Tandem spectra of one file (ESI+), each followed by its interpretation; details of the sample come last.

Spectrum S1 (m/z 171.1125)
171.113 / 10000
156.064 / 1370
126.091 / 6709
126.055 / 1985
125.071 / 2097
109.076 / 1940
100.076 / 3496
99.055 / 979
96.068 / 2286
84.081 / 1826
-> The ion is C8H15N2O2+. Confidence 0.97. Observed at 0.3 min.
Fragment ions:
m/z 84.081 C5H10N+ (C3H5NO2 lost)
m/z 99.055 C4H7N2O+ (C4H8O lost)
m/z 100.076 C5H10NO+ (C3H5NO lost)
m/z 109.076 C6H9N2+ (C2H6O2 lost)
m/z 125.071 C6H9N2O+ (C2H6O lost)
m/z 126.055 C6H8NO2+ (C2H7N lost)
m/z 126.091 C7H12NO+ (CH3NO lost)
m/z 171.113 precursor

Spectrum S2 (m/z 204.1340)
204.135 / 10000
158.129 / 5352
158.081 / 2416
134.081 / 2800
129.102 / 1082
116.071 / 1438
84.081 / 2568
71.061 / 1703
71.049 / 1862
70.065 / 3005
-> Ion C8H18N3O3+, likely [M+H]+ of C8H17N3O3; structure open. Confidence 0.96. Observed at 0.3 min.
Fragment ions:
m/z 70.065 C4H8N+ (C4H10N2O3 lost)
m/z 71.049 C4H7O+ (C4H11N3O2 lost)
m/z 71.061 C3H7N2+ (C5H11NO3 lost)
m/z 84.081 C5H10N+ (C3H8N2O3 lost)
m/z 116.071 C5H10NO2+ (C3H8N2O lost)
m/z 129.102 C6H13N2O+ (C2H5NO2 lost)
m/z 134.081 C5H12NO3+ (C3H6N2 lost)
m/z 158.081 C7H12NO3+ (CH6N2 lost)
m/z 158.129 C7H16N3O+ (CH2O2 lost)
m/z 204.135 precursor
Chance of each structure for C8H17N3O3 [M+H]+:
CN=C(NC)NCCCC(O)C(=O)O (in silico): 0.19
not listed: 0.81

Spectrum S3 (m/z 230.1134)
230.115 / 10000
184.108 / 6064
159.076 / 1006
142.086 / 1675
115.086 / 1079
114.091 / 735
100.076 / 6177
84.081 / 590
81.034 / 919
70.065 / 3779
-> The ion is C9H16N3O4+. Confidence 0.92. Observed at 0.4 min.
Fragment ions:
m/z 70.065 C4H8N+ (C5H8N2O4 lost)
m/z 81.034 C5H5O+ (C4H11N3O3 lost)
m/z 84.081 C5H10N+ (C4H6N2O4 lost)
m/z 100.076 C5H10NO+ (C4H6N2O3 lost)
m/z 114.091 C6H12NO+ (C3H4N2O3 lost)
m/z 115.086 C5H11N2O+ (C4H5NO3 lost)
m/z 142.086 C7H12NO2+ (C2H4N2O2 lost)
m/z 159.076 C6H11N2O3+ (C3H5NO lost)
m/z 184.108 C8H14N3O2+ (CH2O2 lost)
m/z 230.115 precursor

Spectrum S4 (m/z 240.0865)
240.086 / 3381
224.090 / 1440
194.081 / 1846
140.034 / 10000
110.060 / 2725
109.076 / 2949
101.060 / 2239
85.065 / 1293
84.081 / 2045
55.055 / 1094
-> Ion C11H14NO5+, likely [M+H]+ of C11H13NO5; structure open. Confidence 0.94. Observed at 0.4 min.
Fragment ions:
m/z 55.055 C4H7+ (C7H7NO5 lost)
m/z 84.081 C5H10N+ (C6H4O5 lost)
m/z 85.065 C5H9O+ (C6H5NO4 lost)
m/z 101.060 C5H9O2+ (C6H5NO3 lost)
m/z 110.060 C6H8NO+ (C5H6O4 lost)
m/z 140.034 C6H6NO3+ (C5H8O2 lost)
m/z 194.081 C10H12NO3+ (CH2O2 lost)
m/z 240.086 precursor

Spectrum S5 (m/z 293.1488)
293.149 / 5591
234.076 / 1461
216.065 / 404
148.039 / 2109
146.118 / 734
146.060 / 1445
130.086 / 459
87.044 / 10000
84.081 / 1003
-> Ion C15H21N2O4+, likely [M]+ of C15H21N2O4; structure open. Confidence 0.88. Observed at 0.4 min.
Fragment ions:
m/z 84.081 C5H10N+
m/z 87.044 C4H7O2+
m/z 130.086 C6H12NO2+ (C9H9NO2 lost)
m/z 146.060 C9H8NO+ (C6H13NO3 lost)
m/z 146.118 C7H16NO2+ (C8H5NO2 lost)
m/z 148.039 C8H6NO2+ (C7H15NO2 lost)
m/z 216.065 C12H10NO3+ (C3H11NO lost)
m/z 234.076 C12H12NO4+ (C3H9N lost)
m/z 293.149 precursor
Chance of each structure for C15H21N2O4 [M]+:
C[N+](C)(C)CCOC(=O)CC1(O)C(=O)Nc2ccccc21 (in silico): 0.23
not listed: 0.77

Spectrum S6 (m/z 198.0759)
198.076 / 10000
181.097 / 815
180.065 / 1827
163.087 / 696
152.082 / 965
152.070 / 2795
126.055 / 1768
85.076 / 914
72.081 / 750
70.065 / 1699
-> The ion is C9H12NO4+. Confidence 0.99. Observed at 0.4 min.
Fragment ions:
m/z 70.065 C4H8N+ (C5H4O4 lost)
m/z 126.055 C6H8NO2+ (C3H4O2 lost)
m/z 152.070 C8H10NO2+ (CH2O2 lost)
m/z 180.065 C9H10NO3+ (H2O lost)
m/z 198.076 precursor

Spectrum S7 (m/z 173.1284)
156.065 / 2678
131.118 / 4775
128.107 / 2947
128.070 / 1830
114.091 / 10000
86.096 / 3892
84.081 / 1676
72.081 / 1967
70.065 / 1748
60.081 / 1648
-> The ion is C8H17N2O2+. Class: Carboxylic acids and derivatives. Confidence 1.00. Observed at 0.5 min.
Fragment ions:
m/z 60.081 C3H10N+ (C5H7NO2 lost)
m/z 70.065 C4H8N+ (C4H9NO2 lost)
m/z 72.081 C4H10N+ (C4H7NO2 lost)
m/z 84.081 C5H10N+ (C3H7NO2 lost)
m/z 86.096 C5H12N+ (C3H5NO2 lost)
m/z 114.091 C6H12NO+ (C2H5NO lost)
m/z 128.070 C6H10NO2+ (C2H7N lost)
m/z 128.107 C7H14NO+ (CH3NO lost)
m/z 131.118 C6H15N2O+ (C2H2O lost)

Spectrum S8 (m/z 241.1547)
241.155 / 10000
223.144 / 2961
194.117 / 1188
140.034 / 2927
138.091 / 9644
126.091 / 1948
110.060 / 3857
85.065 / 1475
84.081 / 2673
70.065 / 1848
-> Best ion formula, uncertain: C12H21N2O3+. Confidence 0.86. Observed at 0.5 min.
Fragment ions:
m/z 70.065 C4H8N+ (C8H13NO3 lost)
m/z 84.081 C5H10N+ (C7H11NO3 lost)
m/z 85.065 C5H9O+ (C7H12N2O2 lost)
m/z 110.060 C6H8NO+ (C6H13NO2 lost)
m/z 126.091 C7H12NO+ (C5H9NO2 lost)
m/z 138.091 C8H12NO+ (C4H9NO2 lost)
m/z 140.034 C6H6NO3+ (C6H15N lost)
m/z 194.117 C11H16NO2+ (CH5NO lost)
m/z 223.144 C12H19N2O2+ (H2O lost)
m/z 241.155 precursor

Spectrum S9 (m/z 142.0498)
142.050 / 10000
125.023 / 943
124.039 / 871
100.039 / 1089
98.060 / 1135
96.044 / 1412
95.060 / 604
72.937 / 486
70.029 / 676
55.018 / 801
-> The ion is C6H8NO3+. Confidence 0.97. Observed at 0.5 min.
Fragment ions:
m/z 55.018 C3H3O+ (C3H5NO2 lost)
m/z 70.029 C3H4NO+ (C3H4O2 lost)
m/z 96.044 C5H6NO+ (CH2O2 lost)
m/z 98.060 C5H8NO+ (CO2 lost)
m/z 100.039 C4H6NO2+ (C2H2O lost)
m/z 124.039 C6H6NO2+ (H2O lost)
m/z 125.023 C6H5O3+ (NH3 lost)
m/z 142.050 precursor

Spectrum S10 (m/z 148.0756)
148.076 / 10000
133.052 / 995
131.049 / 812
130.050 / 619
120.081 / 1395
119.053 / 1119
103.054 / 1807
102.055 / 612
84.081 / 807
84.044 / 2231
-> The ion is C9H10NO+. Confidence 1.00. Observed at 0.5 min.
Fragment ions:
m/z 84.044 C4H6NO+ (C5H4 lost)
m/z 103.054 C8H7+ (CH3NO lost)
m/z 120.081 C8H10N+ (CO lost)
m/z 131.049 C9H7O+ (NH3 lost)
m/z 133.052 C8H7NO+•
m/z 148.076 precursor

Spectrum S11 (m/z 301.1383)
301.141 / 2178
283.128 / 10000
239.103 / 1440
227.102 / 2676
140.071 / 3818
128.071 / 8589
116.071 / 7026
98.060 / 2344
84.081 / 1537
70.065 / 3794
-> Ion C13H21N2O6+, likely [M+H]+ of C13H20N2O6; structure open. Confidence 0.81. Observed at 0.5 min.
Fragment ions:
m/z 70.065 C4H8N+
m/z 84.081 C5H10N+
m/z 98.060 C5H8NO+
m/z 116.071 C5H10NO2+ (C8H11NO4 lost)
m/z 128.071 C6H10NO2+ (C7H11NO4 lost)
m/z 140.071 C7H10NO2+ (C6H11NO4 lost)
m/z 227.102 C10H15N2O4+ (C3H6O2 lost)
m/z 239.103 C11H15N2O4+ (C2H6O2 lost)
m/z 283.128 C13H19N2O5+ (H2O lost)
m/z 301.141 precursor

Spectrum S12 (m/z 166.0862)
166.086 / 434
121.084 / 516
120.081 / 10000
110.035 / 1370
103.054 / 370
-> Putatively Phenylalanine (C9H11NO2, [M+H]+): c1cccc(CC(N)C(=O)O)c1. (Organic acids and derivatives > Carboxylic acids and derivatives). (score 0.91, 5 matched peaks). Observed at 0.5 min.
Fragment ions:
m/z 103.054 C8H7+ (CH5NO2 lost)
m/z 120.081 C8H10N+ (CH2O2 lost)
m/z 166.086 precursor

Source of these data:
Organism: Homo sapiens
Mass spectrometer: Q Exactive
Sample metadata: material: stool; treatment: baseline (normal sleep); time: visit 2; method: C18 reverse phase, positive mode, Q Exactive; extract: ethanol-water (9:1)
Dataset: ONR Primary - Stool
